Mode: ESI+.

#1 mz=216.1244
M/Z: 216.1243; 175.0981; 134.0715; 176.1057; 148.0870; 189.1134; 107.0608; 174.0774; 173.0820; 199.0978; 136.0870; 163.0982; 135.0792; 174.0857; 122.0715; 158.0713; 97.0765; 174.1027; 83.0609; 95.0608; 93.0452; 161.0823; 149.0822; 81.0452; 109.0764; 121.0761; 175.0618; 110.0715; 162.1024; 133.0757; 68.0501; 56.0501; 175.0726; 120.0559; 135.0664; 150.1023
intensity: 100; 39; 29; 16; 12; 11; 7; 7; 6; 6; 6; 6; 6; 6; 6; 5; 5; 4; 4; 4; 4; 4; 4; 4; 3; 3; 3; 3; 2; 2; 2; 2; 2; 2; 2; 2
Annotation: Ion formula C11H14N5+; adduct and structure open. tR 21.6 min.
Annotated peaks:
- m/z 216.1243 C11H14N5+ (precursor)
- m/z 199.0978 C11H11N4+ (loss of NH3)
- m/z 189.1134 C10H13N4+ (loss of HCN)
- m/z 176.1057 C9H12N4+•
- m/z 175.0981 C9H11N4+ (loss of C2H3N)
- m/z 174.1027 C10H12N3+ (loss of CH2N2)
- m/z 174.0774 C8H8N5+ (loss of C3H6)
- m/z 173.0820 C9H9N4+ (loss of C2H5N)
- m/z 163.0982 C8H11N4+ (loss of C3H3N)
- m/z 162.1024 C9H12N3+ (loss of C2H2N2)
- m/z 161.0823 C8H9N4+ (loss of C3H5N)
- m/z 158.0713 C9H8N3+ (loss of C2H6N2)
- m/z 150.1023 C8H12N3+ (loss of C3H2N2)
- m/z 149.0822 C7H9N4+ (loss of C4H5N)
- m/z 148.0870 C8H10N3+ (loss of C3H4N2)
- m/z 136.0870 C7H10N3+ (loss of C4H4N2)
- m/z 135.0792 C7H9N3+•
- m/z 135.0664 C6H7N4+ (loss of C5H7N)
- m/z 134.0715 C7H8N3+ (loss of C4H6N2)
- m/z 133.0757 C8H9N2+ (loss of C3H5N3)
- m/z 122.0715 C6H8N3+ (loss of C5H6N2)
- m/z 121.0761 C7H9N2+ (loss of C4H5N3)
- m/z 120.0559 C6H6N3+ (loss of C5H8N2)
- m/z 110.0715 C5H8N3+
- m/z 109.0764 C6H9N2+
- m/z 107.0608 C6H7N2+
- m/z 97.0765 C5H9N2+
- m/z 95.0608 C5H7N2+
- m/z 93.0452 C5H5N2+
- m/z 83.0609 C4H7N2+
- m/z 81.0452 C4H5N2+
- m/z 68.0501 C4H6N+
- m/z 56.0501 C3H6N+

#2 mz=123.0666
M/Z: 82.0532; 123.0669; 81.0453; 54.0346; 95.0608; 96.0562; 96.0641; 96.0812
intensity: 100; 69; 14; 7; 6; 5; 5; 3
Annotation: No confident match or formula. tR 21.4 min.

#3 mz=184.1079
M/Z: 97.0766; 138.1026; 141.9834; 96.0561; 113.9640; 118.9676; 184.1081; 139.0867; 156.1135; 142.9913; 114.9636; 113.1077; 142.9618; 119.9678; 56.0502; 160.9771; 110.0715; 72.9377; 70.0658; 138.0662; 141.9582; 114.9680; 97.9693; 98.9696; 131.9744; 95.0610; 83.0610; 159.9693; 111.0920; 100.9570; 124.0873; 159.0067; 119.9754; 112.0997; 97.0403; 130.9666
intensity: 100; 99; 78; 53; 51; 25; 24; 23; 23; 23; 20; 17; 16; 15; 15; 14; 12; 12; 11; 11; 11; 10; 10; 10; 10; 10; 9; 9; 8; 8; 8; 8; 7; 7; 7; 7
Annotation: C8H14N3O2+; most likely C8H13N3O2 as [M+H]+. No structure assigned. tR 22.0 min.
Annotated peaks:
- m/z 184.1081 C8H14N3O2+ (precursor)
- m/z 156.1135 C7H14N3O+ (loss of CO)
- m/z 139.0867 C7H11N2O+ (loss of CH3NO)
- m/z 138.1026 C7H12N3+ (loss of CH2O2)
- m/z 138.0662 C6H8N3O+ (loss of C2H6O)
- m/z 124.0873 C6H10N3+ (loss of C2H4O2)
- m/z 113.1077 C6H13N2+ (loss of C2HNO2)
- m/z 111.0920 C6H11N2+ (loss of C2H3NO2)
- m/z 110.0715 C5H8N3+ (loss of C3H6O2)
- m/z 97.0766 C5H9N2+ (loss of C3H5NO2)
- m/z 97.0403 C4H5N2O+ (loss of C4H9NO)
- m/z 96.0561 C4H6N3+ (loss of C4H8O2)
- m/z 95.0610 C5H7N2+ (loss of C3H7NO2)
- m/z 83.0610 C4H7N2+
- m/z 70.0658 C4H8N+
- m/z 56.0502 C3H6N+

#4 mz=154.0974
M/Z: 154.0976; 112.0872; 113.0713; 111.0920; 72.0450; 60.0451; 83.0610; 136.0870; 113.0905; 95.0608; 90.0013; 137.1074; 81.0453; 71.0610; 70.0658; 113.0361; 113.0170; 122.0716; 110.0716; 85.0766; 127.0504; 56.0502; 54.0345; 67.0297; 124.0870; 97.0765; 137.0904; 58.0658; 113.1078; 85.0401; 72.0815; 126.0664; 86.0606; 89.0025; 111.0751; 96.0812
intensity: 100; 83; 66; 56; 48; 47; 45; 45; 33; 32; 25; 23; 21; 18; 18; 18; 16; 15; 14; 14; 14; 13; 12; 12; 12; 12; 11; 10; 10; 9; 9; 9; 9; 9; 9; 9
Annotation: Ion formula C7H12N3O+; adduct and structure open. tR 21.6 min.
Annotated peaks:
- m/z 154.0976 C7H12N3O+ (precursor)
- m/z 136.0870 C7H10N3+ (loss of H2O)
- m/z 126.0664 C5H8N3O+ (loss of C2H4)
- m/z 124.0870 C6H10N3+ (loss of CH2O)
- m/z 122.0716 C6H8N3+ (loss of CH4O)
- m/z 113.0713 C5H9N2O+ (loss of C2H3N)
- m/z 112.0872 C5H10N3+ (loss of C2H2O)
- m/z 111.0920 C6H11N2+ (loss of HNCO)
- m/z 110.0716 C5H8N3+ (loss of C2H4O)
- m/z 97.0765 C5H9N2+ (loss of C2H3NO)
- m/z 96.0812 C6H10N+ (loss of CH2N2O)
- m/z 95.0608 C5H7N2+ (loss of C2H5NO)
- m/z 86.0606 C4H8NO+ (loss of C3H4N2)
- m/z 85.0766 C4H9N2+ (loss of C3H3NO)
- m/z 85.0401 C3H5N2O+ (loss of C4H7N)
- m/z 83.0610 C4H7N2+ (loss of C3H5NO)
- m/z 81.0453 C4H5N2+ (loss of C3H7NO)
- m/z 72.0815 C4H10N+ (loss of C3H2N2O)
- m/z 72.0450 C3H6NO+ (loss of C4H6N2)
- m/z 71.0610 C3H7N2+ (loss of C4H5NO)
- m/z 70.0658 C4H8N+ (loss of C3H4N2O)
- m/z 67.0297 C3H3N2+ (loss of C4H9NO)
- m/z 60.0451 C2H6NO+ (loss of C5H6N2)
- m/z 58.0658 C3H8N+ (loss of C4H4N2O)
- m/z 56.0502 C3H6N+ (loss of C4H6N2O)
- m/z 54.0345 C3H4N+

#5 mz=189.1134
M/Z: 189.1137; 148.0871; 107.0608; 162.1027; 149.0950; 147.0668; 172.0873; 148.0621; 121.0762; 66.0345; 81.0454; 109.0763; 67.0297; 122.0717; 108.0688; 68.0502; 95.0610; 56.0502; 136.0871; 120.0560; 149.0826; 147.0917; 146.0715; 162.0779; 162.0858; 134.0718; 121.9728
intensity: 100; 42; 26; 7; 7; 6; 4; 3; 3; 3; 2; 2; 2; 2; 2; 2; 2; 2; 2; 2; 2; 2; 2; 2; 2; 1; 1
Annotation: Ion formula C10H13N4+; adduct and structure open. tR 21.3 min.
Annotated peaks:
- m/z 189.1137 C10H13N4+ (precursor)
- m/z 172.0873 C10H10N3+ (loss of NH3)
- m/z 162.1027 C9H12N3+ (loss of HCN)
- m/z 149.0950 C8H11N3+•
- m/z 149.0826 C7H9N4+ (loss of C3H4)
- m/z 148.0871 C8H10N3+ (loss of C2H3N)
- m/z 147.0668 C7H7N4+ (loss of C3H6)
- m/z 136.0871 C7H10N3+ (loss of C3H3N)
- m/z 122.0717 C6H8N3+ (loss of C4H5N)
- m/z 121.0762 C7H9N2+ (loss of C3H4N2)
- m/z 120.0560 C6H6N3+ (loss of C4H7N)
- m/z 109.0763 C6H9N2+ (loss of C4H4N2)
- m/z 107.0608 C6H7N2+ (loss of C4H6N2)
- m/z 95.0610 C5H7N2+ (loss of C5H6N2)
- m/z 81.0454 C4H5N2+
- m/z 68.0502 C4H6N+
- m/z 67.0297 C3H3N2+
- m/z 66.0345 C4H4N+
- m/z 56.0502 C3H6N+

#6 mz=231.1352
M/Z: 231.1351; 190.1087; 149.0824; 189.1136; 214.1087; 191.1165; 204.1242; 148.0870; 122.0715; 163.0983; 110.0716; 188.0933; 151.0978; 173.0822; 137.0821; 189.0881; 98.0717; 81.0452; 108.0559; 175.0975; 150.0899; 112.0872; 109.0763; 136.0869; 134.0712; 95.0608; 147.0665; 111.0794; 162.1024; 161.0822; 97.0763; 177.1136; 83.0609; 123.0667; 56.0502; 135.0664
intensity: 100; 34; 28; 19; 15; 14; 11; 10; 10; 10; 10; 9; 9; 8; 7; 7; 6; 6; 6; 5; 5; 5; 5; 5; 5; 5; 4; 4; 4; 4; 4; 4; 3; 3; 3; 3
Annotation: Ion formula C11H15N6+; adduct and structure open. This ion alone may not settle the call. tR 21.9 min.
Annotated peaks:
- m/z 231.1351 C11H15N6+ (precursor)
- m/z 214.1087 C11H12N5+ (loss of NH3)
- m/z 204.1242 C10H14N5+ (loss of HCN)
- m/z 191.1165 C9H13N5+•
- m/z 190.1087 C9H12N5+ (loss of C2H3N)
- m/z 189.1136 C10H13N4+ (loss of CH2N2)
- m/z 189.0881 C8H9N6+ (loss of C3H6)
- m/z 188.0933 C9H10N5+ (loss of C2H5N)
- m/z 175.0975 C9H11N4+ (loss of C2H4N2)
- m/z 173.0822 C9H9N4+ (loss of C2H6N2)
- m/z 163.0983 C8H11N4+ (loss of C3H4N2)
- m/z 162.1024 C9H12N3+ (loss of C2H3N3)
- m/z 161.0822 C8H9N4+ (loss of C3H6N2)
- m/z 151.0978 C7H11N4+ (loss of C4H4N2)
- m/z 150.0899 C7H10N4+•
- m/z 149.0824 C7H9N4+ (loss of C4H6N2)
- m/z 148.0870 C8H10N3+ (loss of C3H5N3)
- m/z 147.0665 C7H7N4+ (loss of C4H8N2)
- m/z 137.0821 C6H9N4+ (loss of C5H6N2)
- m/z 136.0869 C7H10N3+ (loss of C4H5N3)
- m/z 135.0664 C6H7N4+ (loss of C5H8N2)
- m/z 134.0712 C7H8N3+ (loss of C4H7N3)
- m/z 123.0667 C5H7N4+
- m/z 122.0715 C6H8N3+
- m/z 112.0872 C5H10N3+
- m/z 110.0716 C5H8N3+
- m/z 109.0763 C6H9N2+
- m/z 108.0559 C5H6N3+
- m/z 98.0717 C4H8N3+
- m/z 97.0763 C5H9N2+
- m/z 95.0608 C5H7N2+
- m/z 83.0609 C4H7N2+
- m/z 81.0452 C4H5N2+
- m/z 56.0502 C3H6N+

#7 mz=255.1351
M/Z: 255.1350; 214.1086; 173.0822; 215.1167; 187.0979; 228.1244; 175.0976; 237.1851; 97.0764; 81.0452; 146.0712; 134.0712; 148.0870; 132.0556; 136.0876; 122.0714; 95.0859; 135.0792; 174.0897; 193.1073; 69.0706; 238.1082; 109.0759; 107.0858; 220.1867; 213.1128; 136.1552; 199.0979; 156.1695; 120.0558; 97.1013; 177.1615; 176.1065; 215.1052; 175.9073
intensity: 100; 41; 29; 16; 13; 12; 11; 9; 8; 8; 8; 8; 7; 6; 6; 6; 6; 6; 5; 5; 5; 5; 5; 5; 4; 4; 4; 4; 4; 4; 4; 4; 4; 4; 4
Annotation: Ion formula C13H15N6+; adduct and structure open. This ion alone may not settle the call. tR 21.7 min.
Annotated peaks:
- m/z 255.1350 C13H15N6+ (precursor)
- m/z 228.1244 C12H14N5+ (loss of HCN)
- m/z 215.1167 C11H13N5+•
- m/z 215.1052 C10H11N6+ (loss of C3H4)
- m/z 214.1086 C11H12N5+ (loss of C2H3N)
- m/z 199.0979 C11H11N4+ (loss of C2H4N2)
- m/z 187.0979 C10H11N4+ (loss of C3H4N2)
- m/z 175.0976 C9H11N4+ (loss of C4H4N2)
- m/z 174.0897 C9H10N4+•
- m/z 173.0822 C9H9N4+ (loss of C4H6N2)
- m/z 148.0870 C8H10N3+
- m/z 146.0712 C8H8N3+
- m/z 136.0876 C7H10N3+
- m/z 135.0792 C7H9N3+•
- m/z 134.0712 C7H8N3+
- m/z 132.0556 C7H6N3+
- m/z 122.0714 C6H8N3+
- m/z 120.0558 C6H6N3+
- m/z 109.0759 C6H9N2+
- m/z 107.0858 C8H11+
- m/z 97.0764 C5H9N2+
- m/z 95.0859 C7H11+
- m/z 81.0452 C4H5N2+
- m/z 69.0706 C5H9+

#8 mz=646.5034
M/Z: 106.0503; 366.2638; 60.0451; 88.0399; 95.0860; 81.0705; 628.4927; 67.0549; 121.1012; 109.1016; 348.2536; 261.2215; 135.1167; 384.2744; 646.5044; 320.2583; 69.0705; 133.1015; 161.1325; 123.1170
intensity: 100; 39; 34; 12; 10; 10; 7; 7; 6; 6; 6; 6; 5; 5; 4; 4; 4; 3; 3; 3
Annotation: Tentative composition C39H68NO6+. tR 21.9 min.
Annotated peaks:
- m/z 646.5044 C39H68NO6+ (precursor)
- m/z 384.2744 C21H38NO5+
- m/z 366.2638 C21H36NO4+
- m/z 348.2536 C21H34NO3+
- m/z 261.2215 C18H29O+
- m/z 135.1167 C10H15+
- m/z 121.1012 C9H13+
- m/z 109.1016 C8H13+
- m/z 106.0503 C3H8NO3+
- m/z 95.0860 C7H11+
- m/z 88.0399 C3H6NO2+
- m/z 81.0705 C6H9+
- m/z 67.0549 C5H7+
- m/z 60.0451 C2H6NO+

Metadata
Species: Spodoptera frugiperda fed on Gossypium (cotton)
Instrument: Q Exactive
Preparation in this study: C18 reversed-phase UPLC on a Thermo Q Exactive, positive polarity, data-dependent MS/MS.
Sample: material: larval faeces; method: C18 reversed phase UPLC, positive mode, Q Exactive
Title: Massive Cotton pos gutcontent faeces
